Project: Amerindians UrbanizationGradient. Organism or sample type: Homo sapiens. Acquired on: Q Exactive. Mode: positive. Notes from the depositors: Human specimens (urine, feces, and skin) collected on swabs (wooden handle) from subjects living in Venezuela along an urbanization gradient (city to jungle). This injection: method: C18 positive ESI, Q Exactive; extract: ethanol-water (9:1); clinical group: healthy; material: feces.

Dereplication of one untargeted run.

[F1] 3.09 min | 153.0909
strong (>30%): 95.0492 [C6H7O+ (loss of C3H6O)] 111.0805 [C7H11O+ (loss of C2H2O)] 153.0912 [precursor]
medium (5-30%): 69.0339 [C4H5O+ (loss of C5H8O)] 79.0545 [C6H7+ (loss of C3H6O2)] 81.0701 [C6H9+ (loss of C3H4O2)] 83.0494 [C5H7O+ (loss of C4H6O)] 91.0544 [C7H7+ (loss of C2H6O2)] 93.0700 [C7H9+ (loss of C2H4O2)] 107.0856 [C8H11+ (loss of CH2O2)] 109.0648 [C7H9O+ (loss of C2H4O)] 111.0441 [C6H7O2+ (loss of C3H6)] 125.0598 [C7H9O2+ (loss of C2H4)] 125.0961 [C8H13O+ (loss of CO)] 135.0806 [C9H11O+ (loss of H2O)]
weak (<5%): 55.0548 [C4H7+ (loss of C5H6O2)] 67.0547 [C5H7+ (loss of C4H6O2)] 97.0285
Call: The ion is C9H13O2+.

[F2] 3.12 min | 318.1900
strong (>30%): 163.1118 [C11H15O+] 227.1280 [C12H19O4+ (loss of C3H9NO2)] 283.1537 [C15H23O5+ (loss of H2O + NH3)]
medium (5-30%): 81.0701 [C6H9+] 93.0700 [C7H9+] 95.0856 [C7H11+] 107.0492 [C7H7O+] 107.0856 [C8H11+] 121.1012 135.1168 145.1012 [C11H13+] 148.0757 150.0914 [C9H12NO+] 166.0864 [C9H12NO2+] 181.1224 [C11H17O2+] 194.0813 194.1176 228.1315
Call: The ion is C15H28NO6+.

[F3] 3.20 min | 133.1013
strong (>30%): 105.0700 [C8H9+ (loss of C2H4)] 133.1012
medium (5-30%): 91.0543 [C7H7+ (loss of C3H6)]
weak (<5%): 79.0545 [C6H7+ (loss of C4H6)] 86.0966 93.0700 106.0652 106.0733 115.0543 118.0779 131.0857
Call: The ion is C10H13+. Class: Benzene and substituted derivatives.

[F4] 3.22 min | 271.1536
strong (>30%): 109.1013 [C8H13+] 133.1012 151.1119 [C10H15O+] 271.1535 [precursor]
medium (5-30%): 57.0340 [C3H5O+] 67.0546 [C5H7+] 69.0702 [C5H9+] 81.0701 [C6H9+] 83.0858 [C6H11+] 91.0543 [C7H7+] 93.0700 [C7H9+] 105.0700 [C8H9+] 107.0856 [C8H11+] 123.1169 [C9H15+] 126.0914 169.1224 [C10H17O2+] 207.0328 253.1429 [C14H21O4+ (loss of H2O)]
Call: The ion is C14H23O5+.

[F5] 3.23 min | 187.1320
strong (>30%): 81.0701 [C6H9+] 123.1168 [C9H15+ (loss of CH2O2 + H2O)] 133.1012
medium (5-30%): 55.0548 [C4H7+] 59.0496 [C3H7O+] 67.0546 [C5H7+] 71.0495 [C4H7O+] 83.0857 [C6H11+] 93.0699 [C7H9+ (loss of C3H10O3)] 95.0855 [C7H11+ (loss of C3H8O3)] 105.0699 [C8H9+ (loss of C2H10O3)] 107.0857 [C8H11+ (loss of C2H8O3)] 109.1012 [C8H13+ (loss of C2H6O3)] 111.0804 123.0805 [C8H11O+ (loss of C2H8O2)] 151.1120 [C10H15O+ (loss of 2 H2O)] 170.0600 187.1328 [precursor]
Call: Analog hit: 3-hydroxy-8-undecenoic acid | CCC=CCCCCC(O)CC(=O)O | [M+H]+ | delta -14.0157 | -CH2. (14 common, 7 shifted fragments) Likely C10H18O3, observed as [M+H]+. The formula is firmer than the structure.

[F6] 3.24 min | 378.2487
strong (>30%): 59.0496 [C3H7O+]
medium (5-30%): 55.0548 [C4H7+] 81.0701 [C6H9+] 83.0493 [C5H7O+] 83.0857 [C6H11+] 85.0650 [C5H9O+] 93.0699 [C7H9+] 95.0856 [C7H11+] 96.0444 101.0597 [C5H9O2+] 107.0855 [C8H11+] 109.0648 [C7H9O+] 109.1014 [C8H13+] 121.1013 125.0962 [C8H13O+] 126.0914 180.1018 [C10H14NO2+] 252.1236
Call: Ion C18H36NO7+, likely [M+NH4]+ of C18H32O7; structure open.

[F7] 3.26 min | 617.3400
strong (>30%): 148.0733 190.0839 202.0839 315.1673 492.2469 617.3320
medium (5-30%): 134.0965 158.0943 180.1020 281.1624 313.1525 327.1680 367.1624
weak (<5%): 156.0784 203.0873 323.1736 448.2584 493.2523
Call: Unknown.

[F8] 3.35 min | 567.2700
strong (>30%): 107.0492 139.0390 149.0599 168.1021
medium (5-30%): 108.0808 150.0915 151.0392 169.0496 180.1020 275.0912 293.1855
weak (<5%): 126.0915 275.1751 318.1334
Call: Unknown.

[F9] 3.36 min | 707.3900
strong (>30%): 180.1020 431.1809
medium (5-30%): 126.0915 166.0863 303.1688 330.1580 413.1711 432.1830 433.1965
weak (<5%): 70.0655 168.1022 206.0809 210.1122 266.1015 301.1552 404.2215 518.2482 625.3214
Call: No confident match or formula.

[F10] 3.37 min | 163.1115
strong (>30%): 93.0700 [C7H9+ (loss of C4H6O)] 107.0856 [C8H11+ (loss of C3H4O)] 117.0699 [C9H9+ (loss of C2H6O)] 135.1168 145.1012 [C11H13+ (loss of H2O)] 163.1118 [precursor]
medium (5-30%): 67.0546 [C5H7+ (loss of C6H8O)] 79.0545 [C6H7+ (loss of C5H8O)] 81.0701 [C6H9+ (loss of C5H6O)] 91.0542 [C7H7+ (loss of C4H8O)] 95.0855 [C7H11+ (loss of C4H4O)] 105.0700 [C8H9+ (loss of C3H6O)] 107.0492 [C7H7O+ (loss of C4H8)] 119.0856 [C9H11+ (loss of C2H4O)] 121.0649 [C8H9O+ (loss of C3H6)] 121.1013 131.0492 135.0806 [C9H11O+ (loss of C2H4)]
Call: The ion is C11H15O+.

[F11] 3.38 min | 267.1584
strong (>30%): 165.0911 [C10H13O2+] 183.1017 [C10H15O3+ (loss of C5H8O)]
medium (5-30%): 81.0700 [C6H9+] 93.0700 [C7H9+] 95.0856 [C7H11+] 99.0441 [C5H7O2+] 101.0598 [C5H9O2+] 119.0856 [C9H11+] 121.1012 123.0804 [C8H11O+] 125.0598 [C7H9O2+] 171.1168 [C13H15+ (loss of C2H8O4)] 189.1275 [C13H17O+ (loss of C2H6O3)] 191.1066 [C12H15O2+ (loss of C3H8O2)] 209.1175 [C12H17O3+ (loss of C3H6O)] 231.1382 [C15H19O2+ (loss of 2 H2O)] 249.1484 [C15H21O3+ (loss of H2O)] 267.1580 [precursor]
Call: The ion is C15H23O4+.

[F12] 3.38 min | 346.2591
strong (>30%): 107.0855 [C8H11+] 125.0961 [C8H13O+] 127.1117 [C8H15O+] 155.1067 [C9H15O2+] 193.1587 211.1693 [C13H23O2+] 275.2002 [C18H27O2+ (loss of H9NO3)] 293.2105 [C18H29O3+ (loss of 2 H2O + NH3)] 311.2209 [C18H31O4+ (loss of H2O + NH3)]
medium (5-30%): 93.0699 [C7H9+] 99.0441 [C5H7O2+] 109.1012 [C8H13+] 123.0804 [C8H11O+] 151.1118 [C10H15O+] 165.1275 [C11H17O+] 169.1223 [C10H17O2+] 175.1481 [C13H19+] 189.1273 [C13H17O+]
Call: Ion C18H36NO5+, likely [M+NH4]+ of C18H32O5; structure open.

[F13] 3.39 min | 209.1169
strong (>30%): 79.0545 [C6H7+] 81.0701 [C6H9+] 93.0699 [C7H9+] 95.0856 [C7H11+] 107.0855 [C8H11+] 121.0648 [C8H9O+ (loss of C4H8O2)] 121.1011 135.1168 145.1012 [C11H13+ (loss of CH2O2 + H2O)] 149.0598 [C9H9O2+ (loss of C3H8O)] 163.1118 [C11H15O+ (loss of CH2O2)]
medium (5-30%): 55.0548 [C4H7+] 67.0546 [C5H7+] 95.0491 [C6H7O+] 97.0648 [C6H9O+] 99.0441 119.0855 [C9H11+ (loss of C3H6O3)] 125.0597 [C7H9O2+ (loss of C5H8O)]
Call: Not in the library, but it fragments like Dihydroactinidiolide (CC1(C)CCCC2(C)OC(=O)C=C12) offset by +27.9949 = +CO. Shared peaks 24, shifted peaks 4. That gives C12H16O3 ([M+H]+). The link is tentative.

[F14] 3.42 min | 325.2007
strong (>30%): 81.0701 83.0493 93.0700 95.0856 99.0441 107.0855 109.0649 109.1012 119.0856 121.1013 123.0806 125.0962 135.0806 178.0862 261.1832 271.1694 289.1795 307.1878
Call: Unknown.

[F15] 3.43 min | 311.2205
strong (>30%): 125.0961 [C8H13O+]
medium (5-30%): 69.0338 [C4H5O+] 71.0494 [C4H7O+] 93.0699 [C7H9+] 95.0856 [C7H11+] 99.0441 [C5H7O2+] 99.0805 [C6H11O+] 105.0699 [C8H9+] 107.0856 [C8H11+] 109.1013 [C8H13+] 123.0805 [C8H11O+] 127.1117 [C8H15O+] 133.1012 155.1067 [C9H15O2+] 189.1273 193.1587 [C13H21O+] 275.2005 [C18H27O2+ (loss of 2 H2O)] 293.2115 [C18H29O3+ (loss of H2O)]
Call: The ion is C18H31O4+.

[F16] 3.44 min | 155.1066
strong (>30%): 67.0546 [C5H7+ (loss of C4H8O2)] 71.0859 [C5H11+ (loss of C4H4O2)] 85.0285 [C4H5O2+ (loss of C5H10)] 95.0856 [C7H11+ (loss of C2H4O2)] 109.1012 [C8H13+ (loss of CH2O2)]
medium (5-30%): 55.0548 [C4H7+] 69.0338 [C4H5O+ (loss of C5H10O)] 69.0702 [C5H9+ (loss of C4H6O2)] 71.0495 [C4H7O+ (loss of C5H8O)] 81.0701 [C6H9+ (loss of C3H6O2)] 91.0543 [C7H7+ (loss of C2H8O2)] 93.0699 [C7H9+ (loss of C2H6O2)] 95.0492 [C6H7O+ (loss of C3H8O)] 99.0805 [C6H11O+ (loss of C3H4O)] 119.0855 [C9H11+ (loss of 2 H2O)] 127.1118 [C8H15O+ (loss of CO)] 137.0961 [C9H13O+ (loss of H2O)] 155.1067 [precursor]
Call: The ion is C9H15O2+.

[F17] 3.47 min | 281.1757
strong (>30%): 81.0700 [C6H9+] 93.0699 [C7H9+] 95.0855 [C7H11+] 107.0856 [C8H11+] 119.0856 [C9H11+] 121.1011 127.1117 [C8H15O+] 133.1012 137.0961 [C9H13O+] 155.1067 [C9H15O2+] 177.0911 [C11H13O2+] 217.1589 [C15H21O+ (loss of CH2O2 + H2O)] 245.1535 [C16H21O2+ (loss of 2 H2O)] 263.1638 [C16H23O3+ (loss of H2O)]
medium (5-30%): 139.0754 [C8H11O2+] 165.0911 [C10H13O2+] 199.1483 [C15H19+ (loss of CH6O4)] 235.1693 [C15H23O2+ (loss of CH2O2)]
Call: The ion is C16H25O4+.

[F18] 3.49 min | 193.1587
strong (>30%): 133.1012 135.1168 175.1482 [C13H19+ (loss of H2O)]
medium (5-30%): 81.0701 [C6H9+] 93.0700 [C7H9+] 95.0856 [C7H11+ (loss of C6H10O)] 105.0700 [C8H9+ (loss of C5H12O)] 107.0856 [C8H11+ (loss of C5H10O)] 119.0856 [C9H11+ (loss of C4H10O)] 136.1201 147.1169 [C11H15+ (loss of C2H6O)] 193.1585 [precursor]
weak (<5%): 71.0495 91.0543 [C7H7+] 123.0806 123.1168 [C9H15+ (loss of C4H6O)] 137.0962 [C9H13O+ (loss of C4H8)] 175.1127
Call: The ion is C13H21O+.

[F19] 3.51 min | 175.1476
strong (>30%): 119.0856 [C9H11+ (loss of C4H8)] 133.1012 175.1482 [precursor]
medium (5-30%): 69.0702 [C5H9+] 81.0700 [C6H9+ (loss of C7H10)] 91.0543 [C7H7+ (loss of C6H12)] 93.0700 [C7H9+ (loss of C6H10)] 95.0856 [C7H11+ (loss of C6H8)] 105.0699 [C8H9+ (loss of C5H10)] 107.0855 [C8H11+ (loss of C5H8)] 130.0651 147.1168 [C11H15+ (loss of C2H4)]
weak (<5%): 83.0857 [C6H11+ (loss of C7H8)] 117.0385 131.0856 [C10H11+ (loss of C3H8)] 134.0594 143.0724 157.1010
Call: The ion is C13H19+.

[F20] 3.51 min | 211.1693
strong (>30%): 99.0441 [C5H7O2+] 119.0855 133.1011 135.1168 175.1481 [C13H19+ (loss of 2 H2O)]
medium (5-30%): 71.0495 [C4H7O+] 81.0700 [C6H9+] 83.0857 [C6H11+] 91.0543 [C7H7+] 93.0699 [C7H9+] 95.0855 [C7H11+] 97.0648 [C6H9O+] 105.0699 [C8H9+] 107.0856 [C8H11+] 123.1168 [C9H15+ (loss of C4H8O2)] 141.0909 [C8H13O2+ (loss of C5H10)] 147.1168 [C11H15+ (loss of C2H8O2)] 175.1123
Call: Ion C13H23O2+, likely [M+H]+ of C13H22O2; structure open.

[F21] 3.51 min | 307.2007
strong (>30%): 122.0964 [C8H12N+] 182.1176 [C10H16NO2+]
medium (5-30%): 126.0913 [C7H12NO+] 164.1071 [C10H14NO+] 247.1804 [C15H23N2O+ (loss of C2H4O2)] 307.2011 [precursor]
weak (<5%): 83.0857 [C6H11+] 183.1210
Call: Ion formula probably C17H27N2O3+.

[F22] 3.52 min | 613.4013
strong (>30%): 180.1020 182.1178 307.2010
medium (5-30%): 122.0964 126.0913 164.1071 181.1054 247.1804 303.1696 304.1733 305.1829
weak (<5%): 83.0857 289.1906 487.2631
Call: Unassigned.

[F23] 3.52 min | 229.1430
strong (>30%): 109.1013 [C8H13+] 147.1169 [C11H15+ (loss of CH6O4)] 165.1275 [C11H17O+ (loss of CH2O2 + H2O)] 229.1434 [precursor]
medium (5-30%): 67.0546 [C5H7+] 81.0701 [C6H9+] 91.0543 [C7H7+] 95.0855 [C7H11+] 105.0699 [C8H9+] 107.0856 [C8H11+] 119.0856 [C9H11+] 121.1012 123.1168 [C9H15+] 133.1011 157.1013 [C12H13+ (loss of H8O4)] 173.1174 175.1119 [C12H15O+ (loss of 3 H2O)] 193.1224 [C12H17O2+ (loss of 2 H2O)]
Call: C12H20O4, [M+H]+: FA 12:2;O2 or an isomer (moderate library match). Class: fatty acid.

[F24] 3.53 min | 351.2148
strong (>30%): 293.1745 [C17H25O4+ (loss of C3H6O)] 351.2136 [precursor]
medium (5-30%): 81.0701 [C6H9+] 93.0700 [C7H9+] 95.0856 [C7H11+] 99.0441 [C5H7O2+] 99.0805 [C6H11O+] 107.0855 [C8H11+] 111.0805 [C7H11O+] 119.0856 [C9H11+] 147.1169 [C11H15+] 149.0962 [C10H13O+] 167.1067 [C10H15O2+] 183.1018 [C10H15O3+] 209.1171 [C12H17O3+] 315.1948 [C20H27O3+ (loss of 2 H2O)] 332.2230 333.2032
Call: The ion is C20H31O5+.

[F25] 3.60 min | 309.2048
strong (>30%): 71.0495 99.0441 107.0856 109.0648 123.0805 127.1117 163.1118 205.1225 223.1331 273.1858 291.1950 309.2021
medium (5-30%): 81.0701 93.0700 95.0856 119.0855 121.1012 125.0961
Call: Unknown.

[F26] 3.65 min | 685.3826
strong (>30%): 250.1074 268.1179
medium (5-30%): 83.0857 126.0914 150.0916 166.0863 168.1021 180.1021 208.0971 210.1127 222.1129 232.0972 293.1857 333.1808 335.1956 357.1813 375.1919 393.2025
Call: No confident match or formula.

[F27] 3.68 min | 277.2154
strong (>30%): 81.0701 [C6H9+] 93.0700 [C7H9+] 95.0855 [C7H11+] 107.0856 [C8H11+] 121.1012 135.1169 140.0706 149.1326 [C11H17+] 260.1278 277.2159 [precursor]
medium (5-30%): 67.0546 [C5H7+] 69.0703 [C5H9+] 79.0544 [C6H7+] 105.0700 [C8H9+] 109.1013 [C8H13+] 119.0855 [C9H11+] 133.1012 147.1168 [C11H15+]
Call: The ion is C18H29O2+.

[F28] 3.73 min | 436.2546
strong (>30%): 83.0842 125.0962 [C8H13O+] 144.0445 175.0966 [C8H15O4+] 189.1122 [C9H17O4+] 213.1123 [C11H17O4+] 227.1280 [C12H19O4+] 231.1228 [C11H19O5+] 245.1383 [C12H21O5+] 401.2173 [C20H33O8+ (loss of H2O + NH3)]
medium (5-30%): 83.0897 97.0996 107.0839 111.0788 157.0861 [C8H13O3+] 171.1017 [C9H15O3+] 311.1386 383.2066 [C20H31O7+ (loss of 2 H2O + NH3)]
Call: The ion is C20H38NO9+.

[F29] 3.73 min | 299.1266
strong (>30%): 107.0491 [C7H7O+ (piece *Cc1cccc(O)c1)] 133.0648 [C9H9O+]
medium (5-30%): 145.0648 [C10H9O+] 149.0598 [C9H9O2+] 245.0959 [C18H13O+ (loss of 3 H2O)] 263.1064 [C18H15O2+ (loss of 2 H2O)] 281.1168 [C18H17O3+ (loss of H2O)]
weak (<5%): 105.0700 [C8H9+] 121.0648 [C8H9O+] 134.0681 159.0806 [C11H11O+] 235.1118 [C17H15O+ (loss of CH2O2 + H2O)]
Call: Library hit: Enterolactone; C18H18O4; [M+H]+; O=C1OCC(Cc2cccc(O)c2)C1Cc1cccc(O)c1. Class: Furanoid lignans.
